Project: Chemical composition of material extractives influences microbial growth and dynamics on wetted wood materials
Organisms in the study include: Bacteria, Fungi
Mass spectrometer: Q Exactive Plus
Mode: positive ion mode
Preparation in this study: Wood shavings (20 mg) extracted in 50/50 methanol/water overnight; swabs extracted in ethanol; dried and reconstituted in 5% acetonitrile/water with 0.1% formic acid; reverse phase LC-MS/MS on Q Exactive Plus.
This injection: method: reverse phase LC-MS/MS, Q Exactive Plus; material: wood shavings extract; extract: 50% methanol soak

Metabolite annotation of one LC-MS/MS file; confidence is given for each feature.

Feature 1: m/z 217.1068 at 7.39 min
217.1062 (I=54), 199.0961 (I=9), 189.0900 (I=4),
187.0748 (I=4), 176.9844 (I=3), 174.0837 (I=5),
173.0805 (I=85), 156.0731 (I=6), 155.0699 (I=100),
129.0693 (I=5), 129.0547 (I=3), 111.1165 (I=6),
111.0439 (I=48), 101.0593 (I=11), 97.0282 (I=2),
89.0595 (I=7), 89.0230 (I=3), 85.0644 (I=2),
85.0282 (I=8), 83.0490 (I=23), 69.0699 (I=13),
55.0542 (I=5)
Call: Composition C10H17O5+; not identified further.
Peak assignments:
217.1062 = C10H17O5+ precursor
199.0961 = C10H15O4+
173.0805 = C8H13O4+
155.0699 = C8H11O3+
111.1165 = C8H15+
111.0439 = C6H7O2+
101.0593 = C5H9O2+
89.0595 = C4H9O2+
85.0282 = C4H5O2+
83.0490 = C5H7O+
69.0699 = C5H9+
55.0542 = C4H7+

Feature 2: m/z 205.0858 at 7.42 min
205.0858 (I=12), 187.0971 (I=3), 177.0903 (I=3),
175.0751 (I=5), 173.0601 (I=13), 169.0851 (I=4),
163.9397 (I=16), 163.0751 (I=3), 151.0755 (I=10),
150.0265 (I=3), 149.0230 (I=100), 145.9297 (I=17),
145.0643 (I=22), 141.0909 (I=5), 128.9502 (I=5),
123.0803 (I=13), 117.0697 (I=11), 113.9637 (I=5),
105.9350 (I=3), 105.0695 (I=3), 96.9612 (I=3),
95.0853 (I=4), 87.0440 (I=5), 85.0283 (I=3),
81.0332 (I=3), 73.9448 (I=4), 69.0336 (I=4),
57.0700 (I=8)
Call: Composition C12H13O3+; not identified further.
Peak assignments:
205.0858 = C12H13O3+ precursor
175.0751 = C11H11O2+
173.0601 = C11H9O2+
151.0755 = C9H11O2+
149.0230 = C8H5O3+
145.0643 = C10H9O+
123.0803 = C8H11O+
117.0697 = C9H9+
87.0440 = C4H7O2+
57.0700 = C4H9+

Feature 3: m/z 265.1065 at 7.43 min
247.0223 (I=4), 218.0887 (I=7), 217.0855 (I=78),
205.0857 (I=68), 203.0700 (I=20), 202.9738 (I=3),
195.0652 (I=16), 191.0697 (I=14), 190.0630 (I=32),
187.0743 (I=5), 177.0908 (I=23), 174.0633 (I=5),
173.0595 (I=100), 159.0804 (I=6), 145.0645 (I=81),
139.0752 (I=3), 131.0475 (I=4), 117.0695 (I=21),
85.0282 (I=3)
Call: Composition C14H17O5+; not identified further.
Peak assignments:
217.0855 = C13H13O3+
205.0857 = C12H13O3+
203.0700 = C12H11O3+
195.0652 = C10H11O4+
191.0697 = C11H11O3+
190.0630 = C11H10O3+•
187.0743 = C12H11O2+
177.0908 = C11H13O2+
173.0595 = C11H9O2+
159.0804 = C11H11O+
145.0645 = C10H9O+
117.0695 = C9H9+

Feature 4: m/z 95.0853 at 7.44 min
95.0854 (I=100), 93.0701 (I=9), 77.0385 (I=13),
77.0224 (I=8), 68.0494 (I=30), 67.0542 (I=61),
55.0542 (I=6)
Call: Composition C7H11+; not identified further. Possibly formed in the source.
Peak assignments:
95.0854 = C7H11+ precursor
67.0542 = C5H7+
55.0542 = C4H7+

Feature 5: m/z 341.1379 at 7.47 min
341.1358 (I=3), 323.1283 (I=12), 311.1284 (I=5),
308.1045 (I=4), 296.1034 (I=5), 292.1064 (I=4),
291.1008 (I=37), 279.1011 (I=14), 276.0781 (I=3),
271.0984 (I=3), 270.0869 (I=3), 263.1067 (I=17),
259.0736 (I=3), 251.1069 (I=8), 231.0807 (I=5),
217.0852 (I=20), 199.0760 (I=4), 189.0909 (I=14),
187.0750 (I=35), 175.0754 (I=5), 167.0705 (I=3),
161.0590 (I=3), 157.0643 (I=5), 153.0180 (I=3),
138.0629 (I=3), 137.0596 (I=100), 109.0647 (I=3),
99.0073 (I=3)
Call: Composition C20H21O5+; not identified further.
Peak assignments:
341.1358 = C20H21O5+ precursor
323.1283 = C20H19O4+
311.1284 = C19H19O4+
291.1008 = C19H15O3+
279.1011 = C18H15O3+
263.1067 = C18H15O2+
251.1069 = C17H15O2+
231.0807 = C17H11O+
217.0852 = C13H13O3+
199.0760 = C13H11O2+
189.0909 = C12H13O2+
187.0750 = C12H11O2+
175.0754 = C11H11O2+
157.0643 = C11H9O+
137.0596 = C8H9O2+

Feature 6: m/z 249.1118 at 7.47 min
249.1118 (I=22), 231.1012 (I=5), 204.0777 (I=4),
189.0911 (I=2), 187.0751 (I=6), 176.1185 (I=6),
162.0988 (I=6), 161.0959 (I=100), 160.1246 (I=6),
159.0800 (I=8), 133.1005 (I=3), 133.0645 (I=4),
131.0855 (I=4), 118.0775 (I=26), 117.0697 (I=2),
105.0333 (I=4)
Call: Composition C14H17O4+; not identified further.
Peak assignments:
249.1118 = C14H17O4+ precursor
231.1012 = C14H15O3+
187.0751 = C12H11O2+
161.0959 = C11H13O+
159.0800 = C11H11O+
118.0775 = C9H10+•
105.0333 = C7H5O+

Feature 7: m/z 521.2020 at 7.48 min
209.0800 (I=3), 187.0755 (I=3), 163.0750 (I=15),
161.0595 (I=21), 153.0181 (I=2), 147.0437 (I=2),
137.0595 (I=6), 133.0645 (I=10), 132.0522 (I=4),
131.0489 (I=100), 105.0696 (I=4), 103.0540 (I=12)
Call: Composition C26H33O11+; not identified further.
Peak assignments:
163.0750 = C10H11O2+
161.0595 = C10H9O2+
137.0595 = C8H9O2+
133.0645 = C9H9O+
131.0489 = C9H7O+
105.0696 = C8H9+
103.0540 = C8H7+

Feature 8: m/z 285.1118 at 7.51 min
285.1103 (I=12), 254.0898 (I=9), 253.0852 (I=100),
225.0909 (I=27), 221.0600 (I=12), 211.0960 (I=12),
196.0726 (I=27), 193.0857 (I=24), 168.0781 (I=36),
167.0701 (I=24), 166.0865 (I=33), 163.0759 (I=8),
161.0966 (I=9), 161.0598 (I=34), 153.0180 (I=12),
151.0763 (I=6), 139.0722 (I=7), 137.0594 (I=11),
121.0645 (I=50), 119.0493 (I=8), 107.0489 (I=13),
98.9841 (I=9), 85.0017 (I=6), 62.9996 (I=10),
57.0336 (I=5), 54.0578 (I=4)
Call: Composition C17H17O4+; not identified further.
Peak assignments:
285.1103 = C17H17O4+ precursor
253.0852 = C16H13O3+
225.0909 = C15H13O2+
221.0600 = C15H9O2+
196.0726 = C10H12O4+•
193.0857 = C11H13O3+
168.0781 = C9H12O3+•
167.0701 = C9H11O3+
163.0759 = C10H11O2+
161.0966 = C11H13O+
161.0598 = C10H9O2+
153.0180 = C7H5O4+
137.0594 = C8H9O2+
121.0645 = C8H9O+
119.0493 = C8H7O+
107.0489 = C7H7O+
57.0336 = C3H5O+

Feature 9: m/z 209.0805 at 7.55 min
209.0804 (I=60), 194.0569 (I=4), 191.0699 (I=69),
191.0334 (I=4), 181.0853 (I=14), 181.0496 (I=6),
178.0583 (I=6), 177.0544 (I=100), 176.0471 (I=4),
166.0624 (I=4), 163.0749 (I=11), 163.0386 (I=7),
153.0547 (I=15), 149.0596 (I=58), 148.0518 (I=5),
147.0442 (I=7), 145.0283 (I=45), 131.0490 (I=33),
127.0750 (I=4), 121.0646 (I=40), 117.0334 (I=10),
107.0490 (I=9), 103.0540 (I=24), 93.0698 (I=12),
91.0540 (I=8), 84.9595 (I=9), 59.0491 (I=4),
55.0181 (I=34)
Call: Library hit: Sinapaldehyde; C11H12O4; [M+H]+; COc1cc(C=CC=O)cc(OC)c1O. Class: Benzenoids > Phenols.
Peak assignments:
209.0804 = C11H13O4+ precursor
191.0699 = C11H11O3+
177.0544 = C10H9O3+ feruloyl acylium
153.0547 = C8H9O3+ from *c1cc(OC)c(O)c(OC)c1
149.0596 = C9H9O2+
147.0442 = C9H7O2+ coumaroyl acylium
145.0283 = C9H5O2+
131.0490 = C9H7O+
121.0646 = C8H9O+
117.0334 = C8H5O+
107.0490 = C7H7O+
103.0540 = C8H7+
93.0698 = C7H9+
91.0540 = C7H7+ benzyl/tropylium
55.0181 = C3H3O+

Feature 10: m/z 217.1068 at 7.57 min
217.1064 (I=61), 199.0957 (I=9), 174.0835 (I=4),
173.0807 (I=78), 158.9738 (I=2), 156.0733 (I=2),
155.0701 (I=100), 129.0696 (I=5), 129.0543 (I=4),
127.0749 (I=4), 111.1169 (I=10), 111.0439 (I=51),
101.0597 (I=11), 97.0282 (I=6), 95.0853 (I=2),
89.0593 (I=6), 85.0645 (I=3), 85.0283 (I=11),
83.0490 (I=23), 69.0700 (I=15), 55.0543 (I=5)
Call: Composition C10H17O5+; not identified further.
Peak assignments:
217.1064 = C10H17O5+ precursor
199.0957 = C10H15O4+
173.0807 = C8H13O4+
155.0701 = C8H11O3+
127.0749 = C7H11O2+
111.1169 = C8H15+
111.0439 = C6H7O2+
101.0597 = C5H9O2+
97.0282 = C5H5O2+
89.0593 = C4H9O2+
85.0283 = C4H5O2+
83.0490 = C5H7O+
69.0700 = C5H9+
55.0543 = C4H7+

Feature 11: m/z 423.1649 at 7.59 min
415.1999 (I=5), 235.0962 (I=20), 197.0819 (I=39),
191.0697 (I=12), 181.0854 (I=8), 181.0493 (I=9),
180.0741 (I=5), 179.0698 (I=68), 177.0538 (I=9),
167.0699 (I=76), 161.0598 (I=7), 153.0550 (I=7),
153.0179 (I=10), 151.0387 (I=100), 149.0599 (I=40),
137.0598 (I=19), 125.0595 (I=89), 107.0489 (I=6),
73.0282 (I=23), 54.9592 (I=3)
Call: Composition C21H27O9+; not identified further.
Peak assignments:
235.0962 = C13H15O4+
191.0697 = C11H11O3+
181.0854 = C10H13O3+
181.0493 = C9H9O4+
179.0698 = C10H11O3+
177.0538 = C10H9O3+
167.0699 = C9H11O3+
161.0598 = C10H9O2+
153.0550 = C8H9O3+
153.0179 = C7H5O4+
151.0387 = C8H7O3+
149.0599 = C9H9O2+
137.0598 = C8H9O2+
125.0595 = C7H9O2+
107.0489 = C7H7O+
73.0282 = C3H5O2+

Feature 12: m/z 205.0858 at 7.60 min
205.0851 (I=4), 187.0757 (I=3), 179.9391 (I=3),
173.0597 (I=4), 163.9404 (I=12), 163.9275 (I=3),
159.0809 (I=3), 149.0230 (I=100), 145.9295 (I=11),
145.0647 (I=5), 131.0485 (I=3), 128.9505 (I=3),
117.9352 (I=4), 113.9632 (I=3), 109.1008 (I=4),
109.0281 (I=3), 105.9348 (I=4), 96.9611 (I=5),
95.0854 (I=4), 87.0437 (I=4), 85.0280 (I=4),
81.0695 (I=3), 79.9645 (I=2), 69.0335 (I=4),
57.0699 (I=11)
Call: Composition C12H13O3+; not identified further.
Peak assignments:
205.0851 = C12H13O3+ precursor
173.0597 = C11H9O2+
149.0230 = C8H5O3+
145.0647 = C10H9O+
87.0437 = C4H7O2+
85.0280 = C4H5O2+
57.0699 = C4H9+

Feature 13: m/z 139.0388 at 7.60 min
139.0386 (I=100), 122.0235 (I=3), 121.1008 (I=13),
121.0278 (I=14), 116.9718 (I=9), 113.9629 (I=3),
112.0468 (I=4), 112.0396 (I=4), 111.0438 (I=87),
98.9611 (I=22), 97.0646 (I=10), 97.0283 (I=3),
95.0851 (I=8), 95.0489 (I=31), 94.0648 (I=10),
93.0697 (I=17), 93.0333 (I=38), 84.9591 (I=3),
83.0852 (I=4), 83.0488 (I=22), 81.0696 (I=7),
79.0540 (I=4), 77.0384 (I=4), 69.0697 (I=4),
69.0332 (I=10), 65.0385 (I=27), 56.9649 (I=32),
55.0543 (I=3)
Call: Composition C7H7O3+; not identified further. Possibly formed in the source.
Peak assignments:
139.0386 = C7H7O3+ precursor
121.0278 = C7H5O2+
111.0438 = C6H7O2+
95.0489 = C6H7O+
93.0333 = C6H5O+
83.0488 = C5H7O+
77.0384 = C6H5+
69.0332 = C4H5O+
65.0385 = C5H5+

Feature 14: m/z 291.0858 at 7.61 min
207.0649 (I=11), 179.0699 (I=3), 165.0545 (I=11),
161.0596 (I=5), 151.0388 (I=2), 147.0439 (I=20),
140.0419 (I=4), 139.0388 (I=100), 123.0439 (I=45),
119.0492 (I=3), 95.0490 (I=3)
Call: Neutral formula C15H14O6 ([M+H]+); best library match epicatechin, SMILES Oc1cc(O)c2c(c1)OC(c1ccc(O)c(O)c1)C(O)C2. Could also be 3`,4,4`,5,7-Pentahydroxyflavan (Oc1cc(O)c2c(c1)OC(c1ccc(O)c(O)c1)CC2O). Belongs to Flavonoids.
Peak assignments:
207.0649 = C11H11O4+
179.0699 = C10H11O3+
165.0545 = C9H9O3+
161.0596 = C10H9O2+
151.0388 = C8H7O3+
147.0439 = C9H7O2+
139.0388 = C7H7O3+
123.0439 = C7H7O2+
119.0492 = C8H7O+
95.0490 = C6H7O+

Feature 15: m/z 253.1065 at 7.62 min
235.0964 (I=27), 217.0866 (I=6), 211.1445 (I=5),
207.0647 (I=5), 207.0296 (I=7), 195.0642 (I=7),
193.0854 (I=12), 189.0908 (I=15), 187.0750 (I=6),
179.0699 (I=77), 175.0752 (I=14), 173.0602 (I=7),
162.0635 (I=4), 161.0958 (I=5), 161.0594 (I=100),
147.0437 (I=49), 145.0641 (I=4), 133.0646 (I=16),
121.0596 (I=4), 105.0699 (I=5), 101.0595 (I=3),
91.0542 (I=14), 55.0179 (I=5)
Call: Composition C13H17O5+; not identified further.
Peak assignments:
235.0964 = C13H15O4+
217.0866 = C13H13O3+
207.0647 = C11H11O4+
195.0642 = C10H11O4+
193.0854 = C11H13O3+
189.0908 = C12H13O2+
187.0750 = C12H11O2+
179.0699 = C10H11O3+
175.0752 = C11H11O2+
173.0602 = C11H9O2+
161.0958 = C11H13O+
161.0594 = C10H9O2+
147.0437 = C9H7O2+
145.0641 = C10H9O+
133.0646 = C9H9O+
105.0699 = C8H9+
91.0542 = C7H7+
55.0179 = C3H3O+
Chance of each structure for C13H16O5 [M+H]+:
COc1cc(C=CC=O)ccc1OC(CO)CO, p=0.28
other, p=0.72

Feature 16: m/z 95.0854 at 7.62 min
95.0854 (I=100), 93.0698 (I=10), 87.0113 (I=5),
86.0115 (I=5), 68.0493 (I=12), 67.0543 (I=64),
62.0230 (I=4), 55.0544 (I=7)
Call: Composition C7H11+; not identified further. Possibly formed in the source.
Peak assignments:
95.0854 = C7H11+ precursor
67.0543 = C5H7+
55.0544 = C4H7+

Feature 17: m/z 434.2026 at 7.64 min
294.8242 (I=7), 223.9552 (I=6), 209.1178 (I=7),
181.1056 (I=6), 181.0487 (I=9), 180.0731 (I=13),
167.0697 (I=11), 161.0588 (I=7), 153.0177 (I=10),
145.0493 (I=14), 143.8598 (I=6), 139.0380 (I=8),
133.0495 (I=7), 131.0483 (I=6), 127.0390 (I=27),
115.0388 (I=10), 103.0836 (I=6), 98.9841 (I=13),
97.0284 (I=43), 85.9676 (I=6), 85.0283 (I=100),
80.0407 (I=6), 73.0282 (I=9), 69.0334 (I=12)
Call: Ion C19H32NO10+, likely [M+NH4]+ of C19H28O10; structure open.
Peak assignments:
209.1178 = C12H17O3+
181.0487 = C9H9O4+
167.0697 = C9H11O3+
161.0588 = C10H9O2+
153.0177 = C7H5O4+
145.0493 = C6H9O4+
139.0380 = C7H7O3+
133.0495 = C5H9O4+
131.0483 = C9H7O+
127.0390 = C6H7O3+
115.0388 = C5H7O3+
97.0284 = C5H5O2+
85.0283 = C4H5O2+
73.0282 = C3H5O2+
69.0334 = C4H5O+
Chance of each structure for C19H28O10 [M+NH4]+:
Glucopyranoside, 2-phenylethyl 2-O-beta-D-xylopyranosyl-, OCC1OC(OCCc2ccccc2)C(OC2OCC(O)C(O)C2O)C(O)C1O, p=0.06
OCC1OC(OC2COC(OCCc3ccccc3)C(O)C2O)C(O)C(O)C1O, p=0.06
OCC1OC(OCC2OC(OCCc3ccccc3)C(O)C(O)C2O)C(O)C1O, p=0.06
Phenylethyl primeveroside, OC1COC(OCC2OC(OCCc3ccccc3)C(O)C(O)C2O)C(O)C1O, p=0.05
other, p=0.77

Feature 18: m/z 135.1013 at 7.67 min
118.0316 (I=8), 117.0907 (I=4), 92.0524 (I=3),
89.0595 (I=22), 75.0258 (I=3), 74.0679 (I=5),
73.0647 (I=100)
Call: Composition C6H15O3+; not identified further. Likely class: Organooxygen compounds.
Peak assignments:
89.0595 = C4H9O2+
73.0647 = C4H9O+

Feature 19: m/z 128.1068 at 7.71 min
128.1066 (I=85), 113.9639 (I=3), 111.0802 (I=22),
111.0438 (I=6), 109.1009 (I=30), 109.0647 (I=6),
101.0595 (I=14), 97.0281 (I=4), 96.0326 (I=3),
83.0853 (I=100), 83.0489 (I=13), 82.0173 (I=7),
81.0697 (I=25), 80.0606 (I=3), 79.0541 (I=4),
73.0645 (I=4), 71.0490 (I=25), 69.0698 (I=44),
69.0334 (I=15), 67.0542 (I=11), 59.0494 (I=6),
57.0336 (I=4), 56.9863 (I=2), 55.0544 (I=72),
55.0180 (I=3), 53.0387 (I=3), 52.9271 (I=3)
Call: Composition C7H14NO+; not identified further.
Peak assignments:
128.1066 = C7H14NO+ precursor
111.0802 = C7H11O+
83.0853 = C6H11+
83.0489 = C5H7O+
81.0697 = C6H9+
73.0645 = C4H9O+
71.0490 = C4H7O+
69.0698 = C5H9+
69.0334 = C4H5O+
67.0542 = C5H7+
59.0494 = C3H7O+
55.0544 = C4H7+

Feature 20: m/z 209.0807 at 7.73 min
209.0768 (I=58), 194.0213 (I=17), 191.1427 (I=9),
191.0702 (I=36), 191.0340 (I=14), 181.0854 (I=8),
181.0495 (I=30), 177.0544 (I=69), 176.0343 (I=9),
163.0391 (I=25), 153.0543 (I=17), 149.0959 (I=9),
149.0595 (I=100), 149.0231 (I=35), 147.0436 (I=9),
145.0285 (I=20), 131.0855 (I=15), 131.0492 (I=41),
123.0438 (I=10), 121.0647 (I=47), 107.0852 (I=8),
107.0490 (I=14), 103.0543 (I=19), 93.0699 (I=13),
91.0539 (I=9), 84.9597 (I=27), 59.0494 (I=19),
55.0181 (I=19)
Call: Composition C11H13O4+; not identified further. Possibly formed in the source.
Peak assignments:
191.0702 = C11H11O3+
181.0854 = C10H13O3+
181.0495 = C9H9O4+
177.0544 = C10H9O3+
163.0391 = C9H7O3+
153.0543 = C8H9O3+
149.0595 = C9H9O2+
149.0231 = C8H5O3+
147.0436 = C9H7O2+
145.0285 = C9H5O2+
131.0855 = C10H11+
131.0492 = C9H7O+
123.0438 = C7H7O2+
121.0647 = C8H9O+
107.0852 = C8H11+
107.0490 = C7H7O+
103.0543 = C8H7+
93.0699 = C7H9+
91.0539 = C7H7+
59.0494 = C3H7O+
55.0181 = C3H3O+
